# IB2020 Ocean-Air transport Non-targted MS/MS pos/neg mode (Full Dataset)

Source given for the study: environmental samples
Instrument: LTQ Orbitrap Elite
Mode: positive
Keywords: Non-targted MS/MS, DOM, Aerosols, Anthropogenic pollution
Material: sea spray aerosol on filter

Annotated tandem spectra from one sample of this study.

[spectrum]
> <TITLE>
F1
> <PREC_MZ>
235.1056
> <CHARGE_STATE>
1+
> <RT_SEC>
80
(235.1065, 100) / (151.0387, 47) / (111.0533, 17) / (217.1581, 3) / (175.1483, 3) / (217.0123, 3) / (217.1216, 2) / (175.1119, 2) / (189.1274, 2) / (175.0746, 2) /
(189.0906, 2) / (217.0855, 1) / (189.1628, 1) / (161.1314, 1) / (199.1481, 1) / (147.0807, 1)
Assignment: Unassigned.

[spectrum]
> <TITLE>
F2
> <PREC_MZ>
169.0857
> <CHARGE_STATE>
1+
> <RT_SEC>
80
(169.0856, 100) "precursor" / (151.0748, 20) "C9H11O2+ (H2O lost)" / (141.0544, 19) "C7H9O3+ (C2H4 lost)" / (123.0801, 15) "C8H11O+ (CH2O2 lost)" / (109.0645, 14) "C7H9O+ (C2H4O2 lost)" / (127.0751, 10) "C7H11O2+ (C2H2O lost)" / (95.0851, 7) "C7H11+ (C2H2O3 lost)" / (109.0281, 7) "C6H5O2+ (C3H8O lost)" / (141.0904, 6) "C8H13O2+ (CO lost)" / (123.0440, 5) "C7H7O2+ (C2H6O lost)" /
(140.9844, 5) / (111.0438, 4) "C6H7O2+ (C3H6O lost)" / (127.0387, 4) "C6H7O3+ (C3H6 lost)" / (124.9686, 4) / (99.0439, 4) "C5H7O2+ (C4H6O lost)" / (81.0699, 3) "C6H9+ (C3H4O3 lost)" / (151.0387, 3) / (125.0594, 3) "C7H9O2+ (C2H4O lost)" / (95.0489, 3) "C6H7O+ (C3H6O2 lost)" / (123.1169, 3) /
(85.0284, 3) "C4H5O2+ (C5H8O lost)" / (137.0596, 2) "C8H9O2+ (CH4O lost)" / (126.0308, 2) / (127.1226, 2) / (133.9746, 2) / (78.0090, 1) / (157.2001, 1) / (70.0654, 1)
Assignment: Likely formula C9H12O3 ([M+H]+, ion C9H13O3+).
Candidates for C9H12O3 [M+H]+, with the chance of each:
  3-methyl-2-(3-oxobutyl)-2H-furan-5-one, CC(=O)CCC1OC(=O)C=C1C (0.13)
  3,5-dimethyl-5-(2-oxopropyl)furan-2-one, CC(=O)CC1(C)C=C(C)C(=O)O1 (0.04)
  8-oxaspiro[4.5]decane-7,9-dione, O=C1CC2(CCCC2)CC(=O)O1 (0.03)
  something else (0.80)

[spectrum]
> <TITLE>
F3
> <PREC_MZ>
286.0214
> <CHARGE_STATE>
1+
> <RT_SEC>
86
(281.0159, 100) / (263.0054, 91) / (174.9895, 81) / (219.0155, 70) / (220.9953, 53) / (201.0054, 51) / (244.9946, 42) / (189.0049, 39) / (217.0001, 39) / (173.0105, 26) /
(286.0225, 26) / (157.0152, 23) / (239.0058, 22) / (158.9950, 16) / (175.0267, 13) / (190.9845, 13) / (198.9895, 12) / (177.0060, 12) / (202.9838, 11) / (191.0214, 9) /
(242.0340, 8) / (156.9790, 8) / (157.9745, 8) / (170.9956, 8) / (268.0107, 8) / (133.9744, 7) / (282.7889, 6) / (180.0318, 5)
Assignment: No annotation.

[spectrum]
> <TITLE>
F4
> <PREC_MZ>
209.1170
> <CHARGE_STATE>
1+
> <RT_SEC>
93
(209.1162, 100) "precursor" / (149.0954, 6) "C10H13O+ (C2H4O2 lost)" / (191.0688, 4) / (163.1108, 4) "C11H15O+ (CH2O2 lost)" / (191.1056, 3) "C12H15O2+ (H2O lost)" / (163.0745, 3) "C10H11O2+ (C2H6O lost)" / (135.0797, 3) "C9H11O+ (C3H6O2 lost)" / (149.0585, 3) "C9H9O2+ (C3H8O lost)" / (167.0693, 3) "C9H11O3+ (C3H6 lost)" / (181.0636, 3) /
(151.0744, 3) "C9H11O2+ (C3H6O lost)" / (181.0973, 2) / (139.0854, 2) / (100.1115, 2) / (181.0847, 2) "C10H13O3+ (C2H4 lost)" / (121.1000, 2) "C9H13+ (C3H4O3 lost)" / (201.0416, 2) / (191.1422, 2) / (93.0694, 2) "C7H9+" / (107.0846, 2) "C8H11+" /
(177.0541, 2) / (163.0378, 2) / (167.1055, 2) "C10H15O2+ (C2H2O lost)" / (123.0795, 1) "C8H11O+ (C4H6O2 lost)" / (149.1313, 1) / (163.0953, 1) / (181.0485, 1) / (185.9722, 1)
Assignment: The ion is C12H17O3+.

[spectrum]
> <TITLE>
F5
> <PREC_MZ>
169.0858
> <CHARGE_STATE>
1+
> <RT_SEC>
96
(169.0862, 100) "precursor" / (141.0542, 21) "C7H9O3+ (C2H4 lost)" / (151.0748, 19) "C9H11O2+ (H2O lost)" / (123.0799, 16) "C8H11O+ (CH2O2 lost)" / (109.0643, 15) "C7H9O+ (C2H4O2 lost)" / (127.0751, 11) "C7H11O2+ (C2H2O lost)" / (141.0908, 9) "C8H13O2+ (CO lost)" / (111.0436, 7) "C6H7O2+ (C3H6O lost)" / (123.0440, 6) "C7H7O2+ (C2H6O lost)" / (151.0391, 5) /
(109.0283, 5) "C6H5O2+ (C3H8O lost)" / (95.0856, 4) "C7H11+ (C2H2O3 lost)" / (81.0700, 4) "C6H9+ (C3H4O3 lost)" / (124.9685, 3) / (95.0491, 3) "C6H7O+ (C3H6O2 lost)" / (85.0284, 3) "C4H5O2+ (C5H8O lost)" / (99.0439, 3) "C5H7O2+ (C4H6O lost)" / (125.0601, 2) "C7H9O2+ (C2H4O lost)" / (137.0242, 2) / (105.0697, 2) "C8H9+ (CH2O2 + H2O lost)" /
(124.8381, 2) / (166.0785, 2) / (154.0259, 2) / (99.0800, 2) "C6H11O+ (C3H2O2 lost)" / (60.9491, 1) / (156.0815, 1) / (70.0838, 1)
Assignment: The ion is C9H13O3+.

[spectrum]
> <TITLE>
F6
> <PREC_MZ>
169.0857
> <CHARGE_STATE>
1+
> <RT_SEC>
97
(169.0855, 100) "precursor" / (151.0748, 21) "C9H11O2+ (H2O lost)" / (141.0543, 20) "C7H9O3+ (C2H4 lost)" / (123.0800, 15) "C8H11O+ (CH2O2 lost)" / (109.0645, 15) "C7H9O+ (C2H4O2 lost)" / (127.0753, 10) "C7H11O2+ (C2H2O lost)" / (109.0281, 9) "C6H5O2+ (C3H8O lost)" / (141.0912, 7) "C8H13O2+ (CO lost)" / (111.0437, 6) "C6H7O2+ (C3H6O lost)" / (123.0437, 6) "C7H7O2+ (C2H6O lost)" /
(95.0852, 5) "C7H11+ (C2H2O3 lost)" / (151.0383, 5) / (127.0386, 4) "C6H7O3+ (C3H6 lost)" / (137.0226, 4) / (151.1113, 3) / (99.0435, 3) "C5H7O2+ (C4H6O lost)" / (95.0490, 3) "C6H7O+ (C3H6O2 lost)" / (81.0699, 3) "C6H9+ (C3H4O3 lost)" / (123.1171, 3) / (105.0694, 2) "C8H9+ (CH2O2 + H2O lost)" /
(125.0597, 2) "C7H9O2+ (C2H4O lost)" / (140.9838, 2) / (117.0230, 2) / (149.9969, 2) / (111.0797, 2) "C7H11O+ (C2H2O2 lost)" / (140.0782, 2) / (59.8927, 1) / (66.0115, 1)
Assignment: Likely formula C9H12O3 ([M+H]+, ion C9H13O3+).
Candidates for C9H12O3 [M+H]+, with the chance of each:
  3-methyl-2-(3-oxobutyl)-2H-furan-5-one, CC(=O)CCC1OC(=O)C=C1C (0.13)
  3,5-dimethyl-5-(2-oxopropyl)furan-2-one, CC(=O)CC1(C)C=C(C)C(=O)O1 (0.04)
  8-oxaspiro[4.5]decane-7,9-dione, O=C1CC2(CCCC2)CC(=O)O1 (0.03)
  something else (0.80)

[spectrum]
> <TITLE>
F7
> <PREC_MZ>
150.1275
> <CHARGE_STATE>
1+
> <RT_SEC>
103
(150.1273, 100) "precursor" / (119.0851, 74) "C9H11+ (CH5N lost)" / (91.0538, 52) "C7H7+ (C3H9N lost)" / (105.9625, 46) / (116.9657, 9) / (139.9818, 7) / (123.9731, 3) / (132.0439, 2)
Assignment: The ion is C10H16N+. Likely class: Benzene and substituted derivatives.

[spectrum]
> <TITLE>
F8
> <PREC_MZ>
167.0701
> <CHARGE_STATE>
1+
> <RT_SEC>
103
(167.0703, 100) "precursor" / (121.0644, 21) "C8H9O+ (CH2O2 lost)" / (149.0594, 12) "C9H9O2+ (H2O lost)" / (139.0748, 10) "C8H11O2+ (CO lost)" / (125.0592, 7) "C7H9O2+ (C2H2O lost)" / (149.0957, 6) / (107.0852, 5) / (165.0693, 4) / (121.1001, 4) / (93.0694, 4) "C7H9+ (C2H2O3 lost)" /
(99.0438, 3) / (107.0486, 3) "C7H7O+ (C2H4O2 lost)" / (123.0796, 2) / (97.0646, 2) "C6H9O+ (C3H2O2 lost)" / (109.0644, 2) "C7H9O+ (C2H2O2 lost)" / (111.0801, 2) "C7H11O+ (C2O2 lost)" / (125.0958, 2) / (143.9671, 2) / (95.0853, 2) "C7H11+ (C2O3 lost)" / (149.1152, 2) /
(131.0852, 2) / (152.0610, 1) / (79.0541, 1) "C6H7+ (C3H4O3 lost)" / (139.0384, 1) "C7H7O3+ (C2H4 lost)" / (121.0281, 1) / (68.9241, 1) / (111.0436, 1) "C6H7O2+ (C3H4O lost)" / (140.0329, 1)
Assignment: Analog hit: 3,4-dihydroxyphenylglycol | OCC(O)c1ccc(O)c(O)c1 | [M+H-H2O]+ | delta +14.0157 | +CH2. That gives C9H11O3+. Treat the relationship as a lead only.

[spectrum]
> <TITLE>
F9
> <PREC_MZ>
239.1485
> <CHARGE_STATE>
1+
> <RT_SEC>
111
(89.0593, 100) "C4H9O2+" / (133.0856, 64) "C6H13O3+" / (221.0792, 11) / (179.0699, 11) / (193.0849, 11) / (177.1119, 10) "C8H17O4+ (C2H6O2 lost)" / (139.0753, 9) "C8H11O2+" / (195.0630, 9) / (107.0698, 9) "C4H11O3+" / (123.0803, 8) "C8H11O+" /
(193.1230, 8) / (211.0258, 8) / (221.0426, 7) / (135.9696, 7) / (137.0955, 7) "C9H13O+" / (221.1175, 7) / (147.0796, 7) / (221.1347, 6) / (151.0963, 6) "C6H15O4+ (C4H8O2 lost)" / (175.0757, 5) /
(165.0905, 5) / (231.0530, 5) / (161.0601, 5) / (216.0408, 4) / (179.1046, 4) / (82.8825, 4) / (190.0841, 4) / (75.0390, 4)
Assignment: Likely formula C10H22O6 ([M+H]+, ion C10H23O6+).
Candidates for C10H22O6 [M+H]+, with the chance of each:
  pentaethylene glycol, OCCOCCOCCOCCOCCO (0.34)
  something else (0.66)

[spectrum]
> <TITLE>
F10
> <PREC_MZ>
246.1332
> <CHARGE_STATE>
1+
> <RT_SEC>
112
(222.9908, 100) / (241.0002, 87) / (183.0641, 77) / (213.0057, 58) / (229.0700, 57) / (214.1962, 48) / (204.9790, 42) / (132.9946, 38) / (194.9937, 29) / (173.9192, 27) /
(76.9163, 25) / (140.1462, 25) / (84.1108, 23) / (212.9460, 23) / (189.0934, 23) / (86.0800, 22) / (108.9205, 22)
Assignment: Unknown.

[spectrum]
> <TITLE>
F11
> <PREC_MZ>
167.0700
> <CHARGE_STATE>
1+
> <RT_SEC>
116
(167.0695, 100) "precursor" / (121.0642, 16) "C8H9O+ (CH2O2 lost)" / (139.0750, 11) "C8H11O2+ (CO lost)" / (149.0595, 8) "C9H9O2+ (H2O lost)" / (125.0592, 7) "C7H9O2+ (C2H2O lost)" / (107.0487, 4) "C7H7O+ (C2H4O2 lost)" / (107.0849, 4) / (149.0952, 4) / (121.1004, 3) / (93.0695, 3) "C7H9+ (C2H2O3 lost)" /
(123.0796, 2) "C8H11O+ (CO2 lost)" / (79.0539, 2) "C6H7+ (C3H4O3 lost)" / (111.0796, 2) "C7H11O+ (C2O2 lost)" / (149.1140, 2) / (165.0688, 2) / (97.0640, 2) "C6H9O+ (C3H2O2 lost)" / (139.1109, 2) / (125.0952, 2) / (111.0436, 2) "C6H7O2+ (C3H4O lost)" / (109.0640, 2) "C7H9O+ (C2H2O2 lost)" /
(131.0843, 1) / (135.0545, 1) / (139.0377, 1) "C7H7O3+ (C2H4 lost)" / (95.0483, 1) "C6H7O+ (C3H4O2 lost)" / (135.0431, 1) "C8H7O2+ (CH4O lost)" / (139.1218, 1) / (105.0690, 1) "C8H9+ (CH2O3 lost)" / (143.9665, 1)
Assignment: The ion is C9H11O3+.

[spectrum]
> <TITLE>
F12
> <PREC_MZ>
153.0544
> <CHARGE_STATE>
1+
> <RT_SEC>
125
(153.0545, 100) "precursor" / (125.0592, 39) "C7H9O2+ (CO lost)" / (107.0486, 30) "C7H7O+ (CH2O2 lost)" / (143.0698, 19) / (135.0799, 7) / (111.0435, 6) "C6H7O2+ (C2H2O lost)" / (111.0802, 5) / (107.0852, 5) / (135.0436, 5) "C8H7O2+ (H2O lost)" / (93.0694, 4) /
(125.0958, 3) / (97.0645, 3) "C6H9O+ (C2O2 lost)" / (79.0541, 3) "C6H7+ (C2H2O3 lost)" / (95.0488, 2) "C6H7O+ (C2H2O2 lost)" / (108.9606, 2) / (129.0542, 2) / (129.9783, 2) / (125.0222, 2) "C6H5O3+ (C2H4 lost)" / (109.0643, 1) / (83.0490, 1) /
(141.1756, 1) / (109.1005, 1)
Assignment: The ion is C8H9O3+.
